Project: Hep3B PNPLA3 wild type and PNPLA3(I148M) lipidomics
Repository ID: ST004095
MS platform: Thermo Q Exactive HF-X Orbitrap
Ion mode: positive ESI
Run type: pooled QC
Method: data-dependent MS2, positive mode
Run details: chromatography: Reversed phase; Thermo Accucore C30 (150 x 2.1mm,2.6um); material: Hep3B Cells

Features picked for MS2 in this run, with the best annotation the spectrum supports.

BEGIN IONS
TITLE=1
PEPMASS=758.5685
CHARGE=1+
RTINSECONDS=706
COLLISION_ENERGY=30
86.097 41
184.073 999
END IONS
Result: [M+H]+ of PC 34:2, C42H80NO8P. Confidence 0.99.
Assigned peaks: 184.073 C5H15NO4P+; 86.097 C5H12N+

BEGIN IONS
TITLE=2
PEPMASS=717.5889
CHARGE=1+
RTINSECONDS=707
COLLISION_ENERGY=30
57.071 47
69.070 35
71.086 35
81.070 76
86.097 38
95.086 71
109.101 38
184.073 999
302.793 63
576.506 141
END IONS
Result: Ion C40H82N2O6P+, likely [M+H]+ of C40H81N2O6P; structure open. Class: Sphingolipids. Confidence 0.95.
Assigned peaks: 184.073 C5H15NO4P+; 95.086 C7H11+; 81.070 C6H9+; 57.071 C4H9+

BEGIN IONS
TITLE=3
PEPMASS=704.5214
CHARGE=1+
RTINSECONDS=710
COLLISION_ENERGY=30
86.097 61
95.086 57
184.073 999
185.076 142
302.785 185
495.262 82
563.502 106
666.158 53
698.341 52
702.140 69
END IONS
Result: Ion formula C38H75NO8P+; adduct and structure open. Class: Glycerophospholipids. Confidence 0.98.
Assigned peaks: 184.073 C5H15NO4P+; 95.086 C7H11+; 86.097 C5H12N+

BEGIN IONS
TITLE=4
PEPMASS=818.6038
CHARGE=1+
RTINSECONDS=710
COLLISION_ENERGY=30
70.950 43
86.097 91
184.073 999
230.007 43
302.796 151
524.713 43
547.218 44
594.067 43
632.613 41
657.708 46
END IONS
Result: Lipid: PC O-40:7 (C48H84NO7P, [M+H]+).
Assigned peaks: 184.073 C5H15NO4P+; 86.097 C5H12N+

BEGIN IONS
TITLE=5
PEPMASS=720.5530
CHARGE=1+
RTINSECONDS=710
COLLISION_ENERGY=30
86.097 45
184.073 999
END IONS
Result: Ion formula C39H79NO8P+; adduct and structure open. Class: Glycerophospholipids. Confidence 1.00.
Assigned peaks: 184.073 C5H15NO4P+; 86.097 C5H12N+

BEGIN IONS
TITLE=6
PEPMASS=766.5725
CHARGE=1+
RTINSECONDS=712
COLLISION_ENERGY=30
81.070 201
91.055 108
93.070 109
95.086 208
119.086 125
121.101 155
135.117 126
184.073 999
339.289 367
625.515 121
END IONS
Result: Ion formula C44H81NO7P+; adduct and structure open. Class: Glycerophospholipids. Confidence 0.90.
Assigned peaks: 184.073 C5H15NO4P+; 135.117 C10H15+; 121.101 C9H13+; 119.086 C9H11+; 95.086 C7H11+; 93.070 C7H9+; 91.055 C7H7+; 81.070 C6H9+

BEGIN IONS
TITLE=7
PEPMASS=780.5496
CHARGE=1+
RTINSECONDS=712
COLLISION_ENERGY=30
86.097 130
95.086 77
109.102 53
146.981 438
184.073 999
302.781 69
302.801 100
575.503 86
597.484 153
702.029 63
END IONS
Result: Ion formula C42H80NNaO8P+; adduct and structure open. Class: Glycerophospholipids. Another ion of the same compound would help confirm this. Confidence 0.96.
Assigned peaks: 146.981 C2H5NaO4P+; 109.102 C8H13+; 95.086 C7H11+; 86.097 C5H12N+

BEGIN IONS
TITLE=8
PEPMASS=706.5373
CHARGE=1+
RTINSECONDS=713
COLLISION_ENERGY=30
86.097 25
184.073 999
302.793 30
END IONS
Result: Level 3: PC 30:0 | C38H76NO8P | [M+H]+.
Assigned peaks: 184.073 C5H15NO4P+

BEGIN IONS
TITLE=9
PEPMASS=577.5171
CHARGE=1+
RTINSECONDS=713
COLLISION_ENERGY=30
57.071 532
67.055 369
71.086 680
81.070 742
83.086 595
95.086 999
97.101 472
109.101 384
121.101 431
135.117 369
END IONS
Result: Ion formula C37H69O4+; adduct and structure open. Class: Glycerolipids. Confidence 1.00.
Assigned peaks: 135.117 C10H15+; 121.101 C9H13+; 109.101 C8H13+; 97.101 C7H13+; 95.086 C7H11+; 83.086 C6H11+; 81.070 C6H9+; 71.086 C5H11+; 67.055 C5H7+; 57.071 C4H9+

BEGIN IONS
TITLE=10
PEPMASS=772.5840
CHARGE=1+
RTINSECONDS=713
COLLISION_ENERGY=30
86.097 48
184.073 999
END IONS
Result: Ion C43H83NO8P+, likely [M+H]+ of C43H82NO8P; structure open. Class: Glycerophospholipids. Confidence 0.99.
Assigned peaks: 184.073 C5H15NO4P+; 86.097 C5H12N+

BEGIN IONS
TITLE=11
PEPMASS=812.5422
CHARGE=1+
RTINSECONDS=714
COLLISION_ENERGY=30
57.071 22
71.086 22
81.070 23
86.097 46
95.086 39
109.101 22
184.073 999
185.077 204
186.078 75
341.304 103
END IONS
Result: [M+H]+ of PS 38:4, C44H78NO10P. Confidence 0.93.
Assigned peaks: 184.073 C5H15NO4P+; 86.097 C5H12N+

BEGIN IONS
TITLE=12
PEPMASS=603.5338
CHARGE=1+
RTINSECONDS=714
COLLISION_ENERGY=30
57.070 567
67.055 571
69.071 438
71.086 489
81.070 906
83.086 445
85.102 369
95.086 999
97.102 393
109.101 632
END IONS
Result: Ion formula C39H71O4+; adduct and structure open. Class: Glycerolipids. Confidence 0.93.
Assigned peaks: 109.101 C8H13+; 97.102 C7H13+; 95.086 C7H11+; 85.102 C6H13+; 83.086 C6H11+; 81.070 C6H9+; 71.086 C5H11+; 69.071 C5H9+; 67.055 C5H7+; 57.070 C4H9+

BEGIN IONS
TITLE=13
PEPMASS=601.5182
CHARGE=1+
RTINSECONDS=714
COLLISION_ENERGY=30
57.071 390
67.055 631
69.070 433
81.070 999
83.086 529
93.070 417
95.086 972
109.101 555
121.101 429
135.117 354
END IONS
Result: Ion formula C39H69O4+; adduct and structure open. Class: Glycerolipids. Confidence 0.99.
Assigned peaks: 135.117 C10H15+; 121.101 C9H13+; 109.101 C8H13+; 95.086 C7H11+; 93.070 C7H9+; 83.086 C6H11+; 81.070 C6H9+; 69.070 C5H9+; 67.055 C5H7+; 57.071 C4H9+

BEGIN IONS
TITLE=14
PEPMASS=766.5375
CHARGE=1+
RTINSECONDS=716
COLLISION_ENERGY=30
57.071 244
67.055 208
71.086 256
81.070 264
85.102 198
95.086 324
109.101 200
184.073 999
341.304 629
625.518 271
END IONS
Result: Ion formula C43H77NO8P+; adduct and structure open. Class: Glycerophospholipids. Confidence 1.00.
Assigned peaks: 184.073 C5H15NO4P+; 109.101 C8H13+; 95.086 C7H11+; 85.102 C6H13+; 81.070 C6H9+; 71.086 C5H11+; 67.055 C5H7+; 57.071 C4H9+

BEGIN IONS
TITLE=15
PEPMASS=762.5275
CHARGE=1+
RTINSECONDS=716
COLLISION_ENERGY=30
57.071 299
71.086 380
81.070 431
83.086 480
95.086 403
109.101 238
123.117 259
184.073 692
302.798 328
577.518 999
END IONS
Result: PS 34:1, C40H76NO10P, [M+H]+; phosphatidylserine by its class-specific fragments.
Assigned peaks: 123.117 C9H15+; 109.101 C8H13+; 95.086 C7H11+; 83.086 C6H11+; 81.070 C6H9+; 71.086 C5H11+; 57.071 C4H9+

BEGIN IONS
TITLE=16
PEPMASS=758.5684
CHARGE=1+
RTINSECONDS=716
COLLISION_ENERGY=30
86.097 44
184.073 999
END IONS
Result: [M+H]+ of PC 34:2, C42H80NO8P. Confidence 0.99.
Assigned peaks: 184.073 C5H15NO4P+; 86.097 C5H12N+

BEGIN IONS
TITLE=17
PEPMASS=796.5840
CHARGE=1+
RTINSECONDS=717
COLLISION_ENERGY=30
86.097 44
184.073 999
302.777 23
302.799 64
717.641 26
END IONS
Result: Ion formula C45H83NO8P+; adduct and structure open. Class: Glycerophospholipids. Confidence 1.00.
Assigned peaks: 184.073 C5H15NO4P+; 86.097 C5H12N+

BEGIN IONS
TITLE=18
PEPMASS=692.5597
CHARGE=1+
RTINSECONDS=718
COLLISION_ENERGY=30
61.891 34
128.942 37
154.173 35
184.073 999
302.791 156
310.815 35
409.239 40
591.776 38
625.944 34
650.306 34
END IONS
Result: [M+H]+ of PC O-30:0, C38H78NO7P (rule-based lipid annotation). Sum composition; the individual chains are not resolved.
Assigned peaks: 184.073 C5H15NO4P+

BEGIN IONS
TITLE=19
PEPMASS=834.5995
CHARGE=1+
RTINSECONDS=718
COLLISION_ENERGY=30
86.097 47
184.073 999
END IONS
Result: Ion C48H85NO8P+, likely [M+H]+ of C48H84NO8P; structure open. Class: Glycerophospholipids. Confidence 1.00.
Assigned peaks: 184.073 C5H15NO4P+; 86.097 C5H12N+

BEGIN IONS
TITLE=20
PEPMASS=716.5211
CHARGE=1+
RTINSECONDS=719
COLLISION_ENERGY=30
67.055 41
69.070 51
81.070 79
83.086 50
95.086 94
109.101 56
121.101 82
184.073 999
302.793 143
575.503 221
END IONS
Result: Ion formula C39H75NO8P+; adduct and structure open. Class: Glycerophospholipids. Confidence 1.00.
Assigned peaks: 184.073 C5H15NO4P+; 121.101 C9H13+; 109.101 C8H13+; 95.086 C7H11+; 83.086 C6H11+; 81.070 C6H9+; 69.070 C5H9+; 67.055 C5H7+
